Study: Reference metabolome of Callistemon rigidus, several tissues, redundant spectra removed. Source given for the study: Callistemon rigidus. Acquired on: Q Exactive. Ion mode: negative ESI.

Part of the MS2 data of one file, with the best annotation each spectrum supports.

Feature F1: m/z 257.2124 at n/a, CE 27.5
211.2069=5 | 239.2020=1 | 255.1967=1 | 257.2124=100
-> Composition C15H29O3-; not identified further.
Annotated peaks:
  211.2069 C14H27O- (CH2O2 lost)
  239.2020 C15H27O2- (H2O lost)
  257.2124 C15H29O3- precursor

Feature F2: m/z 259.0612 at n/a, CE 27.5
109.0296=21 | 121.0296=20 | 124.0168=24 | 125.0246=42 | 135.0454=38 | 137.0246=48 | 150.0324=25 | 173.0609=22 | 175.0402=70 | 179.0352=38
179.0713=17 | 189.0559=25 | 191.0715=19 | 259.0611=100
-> Composition C14H11O5-; not identified further.
Annotated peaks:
  109.0296 C6H5O2- (C8H6O3 lost)
  121.0296 C7H5O2- (C7H6O3 lost)
  124.0168 C6H4O3-•
  125.0246 C6H5O3- (C8H6O2 lost)
  135.0454 C8H7O2- (C6H4O3 lost)
  137.0246 C7H5O3- (C7H6O2 lost)
  150.0324 C8H6O3-•
  173.0609 C11H9O2- (C3H2O3 lost)
  175.0402 C10H7O3- (C4H4O2 lost)
  179.0352 C9H7O4- (C5H4O lost)
  189.0559 C11H9O3- (C3H2O2 lost)
  259.0611 C14H11O5- precursor

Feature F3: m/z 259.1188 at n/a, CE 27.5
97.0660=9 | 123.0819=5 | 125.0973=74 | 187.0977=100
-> C12H19O6-; most likely C12H20O6 as [M-H]-. No structure assigned.
Annotated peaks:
  97.0660 C6H9O- (C6H10O5 lost)
  123.0819 C8H11O- (C4H8O5 lost)
  125.0973 C8H13O- (C4H6O5 lost)
  187.0977 C9H15O4- (C3H4O2 lost)
Possible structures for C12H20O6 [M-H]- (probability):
  O=C(O)CCCCCCCC(=O)OCCC(=O)O (in silico), p=18%
  CC(OC(=O)CCCCCCCC(=O)O)C(=O)O (in silico), p=3%
  something else, p=79%

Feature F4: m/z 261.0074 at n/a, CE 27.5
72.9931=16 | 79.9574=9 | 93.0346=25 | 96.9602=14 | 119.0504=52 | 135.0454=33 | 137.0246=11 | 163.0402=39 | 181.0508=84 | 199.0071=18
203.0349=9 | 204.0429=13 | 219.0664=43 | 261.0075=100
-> Composition C9H9O7S-; not identified further.
Annotated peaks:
  72.9931 C2HO3- (C7H8O4S lost)
  93.0346 C6H5O- (C3H4O6S lost)
  96.9602 HO4S- (C9H8O3 lost)
  119.0504 C8H7O- (CH2O6S lost)
  135.0454 C8H7O2- (CH2O5S lost)
  137.0246 C7H5O3- (C2H4O4S lost)
  163.0402 C9H7O3- (H2O4S lost)
  181.0508 C9H9O4- (SO3 lost)
  199.0071 C8H7O4S- (CH2O3 lost)
  261.0075 C9H9O7S- precursor

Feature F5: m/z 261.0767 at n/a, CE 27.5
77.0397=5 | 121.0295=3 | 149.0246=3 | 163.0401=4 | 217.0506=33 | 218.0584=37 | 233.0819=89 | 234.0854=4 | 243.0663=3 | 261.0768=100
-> Composition C14H13O5-; not identified further.
Annotated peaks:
  77.0397 C6H5- (C8H8O5 lost)
  217.0506 C12H9O4- (C2H4O lost)
  218.0584 C12H10O4-•
  233.0819 C13H13O4- (CO lost)
  261.0768 C14H13O5- precursor

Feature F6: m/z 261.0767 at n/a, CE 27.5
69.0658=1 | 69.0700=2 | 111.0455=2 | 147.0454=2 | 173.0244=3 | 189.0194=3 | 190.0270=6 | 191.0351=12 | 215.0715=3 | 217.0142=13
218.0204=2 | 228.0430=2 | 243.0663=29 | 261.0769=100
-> Composition C14H13O5-; not identified further.
Annotated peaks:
  111.0455 C6H7O2- (C8H6O3 lost)
  147.0454 C9H7O2- (C5H6O3 lost)
  190.0270 C10H6O4-•
  191.0351 C10H7O4- (C4H6O lost)
  215.0715 C13H11O3- (CH2O2 lost)
  243.0663 C14H11O4- (H2O lost)
  261.0769 C14H13O5- precursor

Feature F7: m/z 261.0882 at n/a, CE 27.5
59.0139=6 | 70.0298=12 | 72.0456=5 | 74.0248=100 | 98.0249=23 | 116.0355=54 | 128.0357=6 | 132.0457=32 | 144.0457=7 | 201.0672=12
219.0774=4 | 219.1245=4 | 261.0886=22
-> Composition C13H13N2O4-; not identified further.
Annotated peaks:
  59.0139 C2H3O2-
  70.0298 C3H4NO- (C10H9NO3 lost)
  72.0456 C3H6NO- (C10H7NO3 lost)
  74.0248 C2H4NO2- (C11H9NO2 lost)
  98.0249 C4H4NO2- (C9H9NO2 lost)
  116.0355 C4H6NO3- (C9H7NO lost)
  128.0357 C5H6NO3- (C8H7NO lost)
  132.0457 C8H6NO- (C5H7NO3 lost)
  144.0457 C9H6NO- (C4H7NO3 lost)
  201.0672 C11H9N2O2- (C2H4O2 lost)
  261.0886 C13H13N2O4- precursor

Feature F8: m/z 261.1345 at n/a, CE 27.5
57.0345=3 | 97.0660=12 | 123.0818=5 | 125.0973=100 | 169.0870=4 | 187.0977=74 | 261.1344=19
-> Composition C12H21O6-; not identified further.
Annotated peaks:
  97.0660 C6H9O- (C6H12O5 lost)
  123.0818 C8H11O- (C4H10O5 lost)
  125.0973 C8H13O- (C4H8O5 lost)
  169.0870 C9H13O3- (C3H8O3 lost)
  187.0977 C9H15O4- (C3H6O2 lost)
  261.1344 C12H21O6- precursor

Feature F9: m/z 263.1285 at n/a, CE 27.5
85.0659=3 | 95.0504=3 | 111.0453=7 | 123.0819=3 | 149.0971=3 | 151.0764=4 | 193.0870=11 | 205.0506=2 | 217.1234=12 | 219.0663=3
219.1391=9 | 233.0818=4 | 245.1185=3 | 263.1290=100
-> Composition C15H19O4-; not identified further.
Annotated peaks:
  85.0659 C5H9O- (C10H10O3 lost)
  95.0504 C6H7O- (C9H12O3 lost)
  111.0453 C6H7O2- (C9H12O2 lost)
  123.0819 C8H11O- (C7H8O3 lost)
  149.0971 C10H13O- (C5H6O3 lost)
  151.0764 C9H11O2- (C6H8O2 lost)
  193.0870 C11H13O3- (C4H6O lost)
  205.0506 C11H9O4- (C4H10 lost)
  217.1234 C14H17O2- (CH2O2 lost)
  219.0663 C12H11O4- (C3H8 lost)
  219.1391 C14H19O2- (CO2 lost)
  233.0818 C13H13O4- (C2H6 lost)
  245.1185 C15H17O3- (H2O lost)
  263.1290 C15H19O4- precursor

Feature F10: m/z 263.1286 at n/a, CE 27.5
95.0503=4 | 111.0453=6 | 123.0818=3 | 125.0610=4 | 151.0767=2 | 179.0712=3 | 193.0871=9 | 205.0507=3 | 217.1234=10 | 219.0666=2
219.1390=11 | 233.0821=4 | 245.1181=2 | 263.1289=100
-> Composition C15H19O4-; not identified further.
Annotated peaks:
  95.0503 C6H7O- (C9H12O3 lost)
  111.0453 C6H7O2- (C9H12O2 lost)
  123.0818 C8H11O- (C7H8O3 lost)
  125.0610 C7H9O2- (C8H10O2 lost)
  151.0767 C9H11O2- (C6H8O2 lost)
  179.0712 C10H11O3- (C5H8O lost)
  193.0871 C11H13O3- (C4H6O lost)
  205.0507 C11H9O4- (C4H10 lost)
  217.1234 C14H17O2- (CH2O2 lost)
  219.0666 C12H11O4- (C3H8 lost)
  219.1390 C14H19O2- (CO2 lost)
  233.0821 C13H13O4- (C2H6 lost)
  245.1181 C15H17O3- (H2O lost)
  263.1289 C15H19O4- precursor

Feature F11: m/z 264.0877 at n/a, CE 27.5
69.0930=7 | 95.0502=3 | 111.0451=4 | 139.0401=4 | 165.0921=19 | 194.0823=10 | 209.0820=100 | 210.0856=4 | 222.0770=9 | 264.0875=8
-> Best ion formula, uncertain: C13H14NO5-.
Annotated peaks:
  139.0401 C7H7O3- (C6H7NO2 lost)
  165.0921 C10H13O2- (C3HNO3 lost)
  194.0823 C10H12NO3- (C3H2O2 lost)
  209.0820 C11H13O4- (C2HNO lost)
  222.0770 C11H12NO4- (C2H2O lost)
  264.0875 C13H14NO5- precursor

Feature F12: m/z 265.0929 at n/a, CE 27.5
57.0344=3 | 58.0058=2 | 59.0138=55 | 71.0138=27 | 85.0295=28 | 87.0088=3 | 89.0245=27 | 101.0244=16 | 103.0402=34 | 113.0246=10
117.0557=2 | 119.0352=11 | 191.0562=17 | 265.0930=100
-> Composition C10H17O8-; not identified further.
Annotated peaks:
  57.0344 C3H5O-
  59.0138 C2H3O2-
  71.0138 C3H3O2- (C7H14O6 lost)
  85.0295 C4H5O2- (C6H12O6 lost)
  87.0088 C3H3O3- (C7H14O5 lost)
  89.0245 C3H5O3- (C7H12O5 lost)
  101.0244 C4H5O3- (C6H12O5 lost)
  103.0402 C4H7O3- (C6H10O5 lost)
  113.0246 C5H5O3- (C5H12O5 lost)
  117.0557 C5H9O3- (C5H8O5 lost)
  119.0352 C4H7O4- (C6H10O4 lost)
  191.0562 C7H11O6- (C3H6O2 lost)
  265.0930 C10H17O8- precursor

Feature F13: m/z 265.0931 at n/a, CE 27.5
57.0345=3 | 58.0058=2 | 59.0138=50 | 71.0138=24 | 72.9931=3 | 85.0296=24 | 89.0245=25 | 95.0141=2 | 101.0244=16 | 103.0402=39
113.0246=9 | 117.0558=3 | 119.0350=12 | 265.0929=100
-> C10H17O8-; most likely C10H18O8 as [M-H]-. No structure assigned. Likely class: Organooxygen compounds.
Annotated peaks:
  57.0345 C3H5O-
  59.0138 C2H3O2-
  71.0138 C3H3O2- (C7H14O6 lost)
  72.9931 C2HO3- (C8H16O5 lost)
  85.0296 C4H5O2- (C6H12O6 lost)
  89.0245 C3H5O3- (C7H12O5 lost)
  101.0244 C4H5O3- (C6H12O5 lost)
  103.0402 C4H7O3- (C6H10O5 lost)
  113.0246 C5H5O3- (C5H12O5 lost)
  117.0558 C5H9O3- (C5H8O5 lost)
  119.0350 C4H7O4- (C6H10O4 lost)
  265.0929 C10H17O8- precursor
Possible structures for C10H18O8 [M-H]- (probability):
  CC(C)(OC1OC(CO)C(O)C(O)C1O)C(=O)O, p=23%
  something else, p=77%

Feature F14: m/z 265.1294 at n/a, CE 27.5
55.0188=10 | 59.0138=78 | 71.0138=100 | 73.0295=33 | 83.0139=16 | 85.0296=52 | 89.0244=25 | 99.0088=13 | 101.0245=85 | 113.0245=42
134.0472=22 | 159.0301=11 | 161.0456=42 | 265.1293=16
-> C11H21O7-; most likely C11H22O7 as [M-H]-. No structure assigned. Likely class: Fatty Acyls.
Annotated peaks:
  55.0188 C3H3O-
  59.0138 C2H3O2-
  71.0138 C3H3O2- (C8H18O5 lost)
  73.0295 C3H5O2- (C8H16O5 lost)
  83.0139 C4H3O2- (C7H18O5 lost)
  85.0296 C4H5O2- (C7H16O5 lost)
  89.0244 C3H5O3- (C8H16O4 lost)
  99.0088 C4H3O3- (C7H18O4 lost)
  101.0245 C4H5O3- (C7H16O4 lost)
  113.0245 C5H5O3- (C6H16O4 lost)
  161.0456 C6H9O5- (C5H12O2 lost)
  265.1293 C11H21O7- precursor

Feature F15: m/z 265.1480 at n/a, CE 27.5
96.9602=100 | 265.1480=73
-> [M-H]- of C12H26O4S: Dodecyl sulfate, CCCCCCCCCCCCOS(=O)(=O)O, or an isomer much like it.
Annotated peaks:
  96.9602 HO4S- (C12H24 lost)
  265.1480 C12H25O4S- precursor
Possible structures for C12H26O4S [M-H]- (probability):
  Dodecyl sulfate, CCCCCCCCCCCCOS(=O)(=O)O, p=91%
  something else, p=9%

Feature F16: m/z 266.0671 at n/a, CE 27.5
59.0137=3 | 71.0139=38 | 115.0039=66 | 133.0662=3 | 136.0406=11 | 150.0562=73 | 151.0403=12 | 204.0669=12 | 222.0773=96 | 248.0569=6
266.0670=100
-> Composition C12H12NO6-; not identified further.
Annotated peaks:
  71.0139 C3H3O2- (C9H9NO4 lost)
  115.0039 C4H3O4- (C8H9NO2 lost)
  136.0406 C7H6NO2- (C5H6O4 lost)
  150.0562 C8H8NO2- (C4H4O4 lost)
  151.0403 C8H7O3- (C4H5NO3 lost)
  204.0669 C11H10NO3- (CH2O3 lost)
  222.0773 C11H12NO4- (CO2 lost)
  248.0569 C12H10NO5- (H2O lost)
  266.0670 C12H12NO6- precursor

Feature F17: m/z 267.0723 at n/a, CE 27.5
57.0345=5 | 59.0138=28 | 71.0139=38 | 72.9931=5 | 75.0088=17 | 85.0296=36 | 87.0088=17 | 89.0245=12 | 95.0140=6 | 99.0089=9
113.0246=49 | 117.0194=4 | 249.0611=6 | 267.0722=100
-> C9H15O9-; most likely C9H16O9 as [M-H]-. No structure assigned.
Annotated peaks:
  57.0345 C3H5O-
  59.0138 C2H3O2-
  71.0139 C3H3O2- (C6H12O7 lost)
  72.9931 C2HO3- (C7H14O6 lost)
  75.0088 C2H3O3- (C7H12O6 lost)
  85.0296 C4H5O2- (C5H10O7 lost)
  87.0088 C3H3O3- (C6H12O6 lost)
  89.0245 C3H5O3- (C6H10O6 lost)
  95.0140 C5H3O2- (C4H12O7 lost)
  99.0089 C4H3O3- (C5H12O6 lost)
  113.0246 C5H5O3- (C4H10O6 lost)
  117.0194 C4H5O4- (C5H10O5 lost)
  249.0611 C9H13O8- (H2O lost)
  267.0722 C9H15O9- precursor
Possible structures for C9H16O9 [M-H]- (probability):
  O=C(O)C1OC(OCC(O)CO)C(O)C(O)C1O (in silico), p=6%
  O=C(O)C1OC(C(O)C(O)CO)C(O)C(O)C1O, p=5%
  O=C(O)C1OC(OC(CO)CO)C(O)C(O)C1O (in silico), p=4%
  something else, p=85%

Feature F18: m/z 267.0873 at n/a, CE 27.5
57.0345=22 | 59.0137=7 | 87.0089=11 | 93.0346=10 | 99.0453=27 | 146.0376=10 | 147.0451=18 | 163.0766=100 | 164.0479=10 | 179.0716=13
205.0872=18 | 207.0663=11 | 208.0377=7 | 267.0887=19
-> Composition C13H15O6-; not identified further.
Annotated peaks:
  57.0345 C3H5O-
  59.0137 C2H3O2-
  87.0089 C3H3O3- (C10H12O3 lost)
  93.0346 C6H5O- (C7H10O5 lost)
  99.0453 C5H7O2- (C8H8O4 lost)
  146.0376 C9H6O2-•
  147.0451 C9H7O2- (C4H8O4 lost)
  163.0766 C10H11O2- (C3H4O4 lost)
  164.0479 C9H8O3-•
  179.0716 C10H11O3- (C3H4O3 lost)
  205.0872 C12H13O3- (CH2O3 lost)
  207.0663 C11H11O4- (C2H4O2 lost)
  267.0887 C13H15O6- precursor

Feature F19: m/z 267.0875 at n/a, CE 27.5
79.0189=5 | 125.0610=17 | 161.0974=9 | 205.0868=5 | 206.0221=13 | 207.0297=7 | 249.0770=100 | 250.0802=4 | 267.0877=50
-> C13H15O6-; most likely C13H16O6 as [M-H]-. No structure assigned.
Annotated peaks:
  79.0189 C5H3O- (C8H12O5 lost)
  125.0610 C7H9O2- (C6H6O4 lost)
  161.0974 C11H13O- (C2H2O5 lost)
  205.0868 C12H13O3- (CH2O3 lost)
  206.0221 C10H6O5-•
  207.0297 C10H7O5- (C3H8O lost)
  249.0770 C13H13O5- (H2O lost)
  267.0877 C13H15O6- precursor

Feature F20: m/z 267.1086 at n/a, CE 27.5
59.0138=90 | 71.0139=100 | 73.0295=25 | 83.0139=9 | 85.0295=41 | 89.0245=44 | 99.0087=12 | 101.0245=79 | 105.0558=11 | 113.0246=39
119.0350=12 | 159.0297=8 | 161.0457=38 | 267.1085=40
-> Composition C10H19O8-; not identified further.
Annotated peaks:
  59.0138 C2H3O2-
  71.0139 C3H3O2- (C7H16O6 lost)
  73.0295 C3H5O2- (C7H14O6 lost)
  83.0139 C4H3O2- (C6H16O6 lost)
  85.0295 C4H5O2- (C6H14O6 lost)
  89.0245 C3H5O3- (C7H14O5 lost)
  99.0087 C4H3O3- (C6H16O5 lost)
  101.0245 C4H5O3- (C6H14O5 lost)
  105.0558 C4H9O3- (C6H10O5 lost)
  113.0246 C5H5O3- (C5H14O5 lost)
  119.0350 C4H7O4- (C6H12O4 lost)
  161.0457 C6H9O5- (C4H10O3 lost)
  267.1085 C10H19O8- precursor

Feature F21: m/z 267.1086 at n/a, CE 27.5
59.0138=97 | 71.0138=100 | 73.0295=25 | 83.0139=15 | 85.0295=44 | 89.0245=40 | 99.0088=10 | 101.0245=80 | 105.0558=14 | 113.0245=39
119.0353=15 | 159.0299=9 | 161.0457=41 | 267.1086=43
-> Composition C10H19O8-; not identified further.
Annotated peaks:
  59.0138 C2H3O2-
  71.0138 C3H3O2- (C7H16O6 lost)
  73.0295 C3H5O2- (C7H14O6 lost)
  83.0139 C4H3O2- (C6H16O6 lost)
  85.0295 C4H5O2- (C6H14O6 lost)
  89.0245 C3H5O3- (C7H14O5 lost)
  99.0088 C4H3O3- (C6H16O5 lost)
  101.0245 C4H5O3- (C6H14O5 lost)
  105.0558 C4H9O3- (C6H10O5 lost)
  113.0245 C5H5O3- (C5H14O5 lost)
  119.0353 C4H7O4- (C6H12O4 lost)
  161.0457 C6H9O5- (C4H10O3 lost)
  267.1086 C10H19O8- precursor

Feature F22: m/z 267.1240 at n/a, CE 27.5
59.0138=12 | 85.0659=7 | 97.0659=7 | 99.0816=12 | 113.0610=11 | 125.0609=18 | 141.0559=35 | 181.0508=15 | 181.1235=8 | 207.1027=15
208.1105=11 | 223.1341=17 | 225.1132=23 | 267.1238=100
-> Composition C14H19O5-; not identified further.
Annotated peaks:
  59.0138 C2H3O2-
  85.0659 C5H9O- (C9H10O4 lost)
  97.0659 C6H9O- (C8H10O4 lost)
  99.0816 C6H11O- (C8H8O4 lost)
  113.0610 C6H9O2- (C8H10O3 lost)
  125.0609 C7H9O2- (C7H10O3 lost)
  141.0559 C7H9O3- (C7H10O2 lost)
  181.0508 C9H9O4- (C5H10O lost)
  181.1235 C11H17O2- (C3H2O3 lost)
  207.1027 C12H15O3- (C2H4O2 lost)
  208.1105 C12H16O3-•
  223.1341 C13H19O3- (CO2 lost)
  225.1132 C12H17O4- (C2H2O lost)
  267.1238 C14H19O5- precursor

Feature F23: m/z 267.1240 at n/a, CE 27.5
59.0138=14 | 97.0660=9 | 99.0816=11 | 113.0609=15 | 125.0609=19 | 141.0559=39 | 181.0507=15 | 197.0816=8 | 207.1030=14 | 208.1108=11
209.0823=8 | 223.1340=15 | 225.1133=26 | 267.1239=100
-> Composition C14H19O5-; not identified further.
Annotated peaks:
  59.0138 C2H3O2-
  97.0660 C6H9O- (C8H10O4 lost)
  99.0816 C6H11O- (C8H8O4 lost)
  113.0609 C6H9O2- (C8H10O3 lost)
  125.0609 C7H9O2- (C7H10O3 lost)
  141.0559 C7H9O3- (C7H10O2 lost)
  181.0507 C9H9O4- (C5H10O lost)
  197.0816 C10H13O4- (C4H6O lost)
  207.1030 C12H15O3- (C2H4O2 lost)
  208.1108 C12H16O3-•
  209.0823 C11H13O4- (C3H6O lost)
  223.1340 C13H19O3- (CO2 lost)
  225.1133 C12H17O4- (C2H2O lost)
  267.1239 C14H19O5- precursor

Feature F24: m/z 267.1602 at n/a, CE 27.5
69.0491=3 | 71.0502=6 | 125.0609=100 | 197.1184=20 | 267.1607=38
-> Composition C15H23O4-; not identified further.
Annotated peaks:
  71.0502 C4H7O- (C11H16O3 lost)
  125.0609 C7H9O2- (C8H14O2 lost)
  197.1184 C11H17O3- (C4H6O lost)
  267.1607 C15H23O4- precursor

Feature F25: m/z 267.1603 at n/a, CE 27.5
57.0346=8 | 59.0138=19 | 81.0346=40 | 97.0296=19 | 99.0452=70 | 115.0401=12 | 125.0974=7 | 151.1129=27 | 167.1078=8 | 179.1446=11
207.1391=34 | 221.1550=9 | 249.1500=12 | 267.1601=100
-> Composition C15H23O4-; not identified further.
Annotated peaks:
  57.0346 C3H5O-
  59.0138 C2H3O2-
  81.0346 C5H5O- (C10H18O3 lost)
  97.0296 C5H5O2- (C10H18O2 lost)
  99.0452 C5H7O2- (C10H16O2 lost)
  115.0401 C5H7O3- (C10H16O lost)
  125.0974 C8H13O- (C7H10O3 lost)
  151.1129 C10H15O- (C5H8O3 lost)
  167.1078 C10H15O2- (C5H8O2 lost)
  179.1446 C12H19O- (C3H4O3 lost)
  207.1391 C13H19O2- (C2H4O2 lost)
  221.1550 C14H21O2- (CH2O2 lost)
  249.1500 C15H21O3- (H2O lost)
  267.1601 C15H23O4- precursor

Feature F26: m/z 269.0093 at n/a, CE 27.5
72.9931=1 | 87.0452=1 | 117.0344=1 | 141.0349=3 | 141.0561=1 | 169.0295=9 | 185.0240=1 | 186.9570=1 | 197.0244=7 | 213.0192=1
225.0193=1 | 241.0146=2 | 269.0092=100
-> C14H5O6-; most likely C14H6O6 as [M-H]-. No structure assigned.
Possible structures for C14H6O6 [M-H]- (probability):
  O=c1oc2c(O)ccc3c(=O)oc4c(O)ccc1c4c23, p=24%
  O=c1oc2c(O)ccc3c(=O)oc4cc(O)cc1c4c23, p=9%
  O=c1oc2ccc(O)c3c(=O)oc4c(O)ccc1c4c23, p=7%
  Nasutin A, O=c1oc2cc(O)cc3c(=O)oc4cc(O)cc1c4c23, p=4%
  something else, p=56%

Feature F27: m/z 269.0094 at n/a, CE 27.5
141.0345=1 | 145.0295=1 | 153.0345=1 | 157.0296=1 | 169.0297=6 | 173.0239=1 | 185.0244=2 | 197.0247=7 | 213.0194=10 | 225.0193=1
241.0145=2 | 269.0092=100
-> C14H5O6-; most likely C14H6O6 as [M-H]-. No structure assigned.
Possible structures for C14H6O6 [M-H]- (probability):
  O=c1oc2c(O)ccc3c(=O)oc4c(O)ccc1c4c23, p=24%
  O=c1oc2c(O)ccc3c(=O)oc4cc(O)cc1c4c23, p=9%
  O=c1oc2ccc(O)c3c(=O)oc4c(O)ccc1c4c23, p=7%
  Nasutin A, O=c1oc2cc(O)cc3c(=O)oc4cc(O)cc1c4c23, p=4%
  something else, p=56%

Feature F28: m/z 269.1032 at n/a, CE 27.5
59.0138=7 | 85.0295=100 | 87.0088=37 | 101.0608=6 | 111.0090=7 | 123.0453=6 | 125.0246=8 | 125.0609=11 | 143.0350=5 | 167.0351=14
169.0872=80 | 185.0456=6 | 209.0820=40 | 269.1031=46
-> Composition C13H17O6-; not identified further.
Annotated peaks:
  59.0138 C2H3O2-
  85.0295 C4H5O2- (C9H12O4 lost)
  87.0088 C3H3O3- (C10H14O3 lost)
  101.0608 C5H9O2- (C8H8O4 lost)
  111.0090 C5H3O3- (C8H14O3 lost)
  123.0453 C7H7O2- (C6H10O4 lost)
  125.0246 C6H5O3- (C7H12O3 lost)
  125.0609 C7H9O2- (C6H8O4 lost)
  143.0350 C6H7O4- (C7H10O2 lost)
  167.0351 C8H7O4- (C5H10O2 lost)
  169.0872 C9H13O3- (C4H4O3 lost)
  185.0456 C8H9O5- (C5H8O lost)
  209.0820 C11H13O4- (C2H4O2 lost)
  269.1031 C13H17O6- precursor

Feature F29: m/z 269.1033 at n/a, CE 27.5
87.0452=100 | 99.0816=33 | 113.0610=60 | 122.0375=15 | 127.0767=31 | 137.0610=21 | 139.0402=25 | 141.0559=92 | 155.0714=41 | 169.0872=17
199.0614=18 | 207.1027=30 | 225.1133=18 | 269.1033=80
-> C13H17O6-; most likely C13H18O6 as [M-H]-. No structure assigned.
Annotated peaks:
  87.0452 C4H7O2- (C9H10O4 lost)
  99.0816 C6H11O- (C7H6O5 lost)
  113.0610 C6H9O2- (C7H8O4 lost)
  122.0375 C7H6O2-•
  127.0767 C7H11O2- (C6H6O4 lost)
  137.0610 C8H9O2- (C5H8O4 lost)
  139.0402 C7H7O3- (C6H10O3 lost)
  141.0559 C7H9O3- (C6H8O3 lost)
  155.0714 C8H11O3- (C5H6O3 lost)
  169.0872 C9H13O3- (C4H4O3 lost)
  199.0614 C9H11O5- (C4H6O lost)
  207.1027 C12H15O3- (CH2O3 lost)
  225.1133 C12H17O4- (CO2 lost)
  269.1033 C13H17O6- precursor

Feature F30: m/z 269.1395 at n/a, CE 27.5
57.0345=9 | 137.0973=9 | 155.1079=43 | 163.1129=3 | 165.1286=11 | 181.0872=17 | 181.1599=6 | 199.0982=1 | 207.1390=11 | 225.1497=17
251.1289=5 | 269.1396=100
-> C14H21O5-; most likely C14H22O5 as [M-H]-. No structure assigned.
Annotated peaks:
  57.0345 C3H5O-
  137.0973 C9H13O- (C5H8O4 lost)
  155.1079 C9H15O2- (C5H6O3 lost)
  163.1129 C11H15O- (C3H6O4 lost)
  165.1286 C11H17O- (C3H4O4 lost)
  181.0872 C10H13O3- (C4H8O2 lost)
  181.1599 C12H21O- (C2O4 lost)
  207.1390 C13H19O2- (CH2O3 lost)
  225.1497 C13H21O3- (CO2 lost)
  251.1289 C14H19O4- (H2O lost)
  269.1396 C14H21O5- precursor
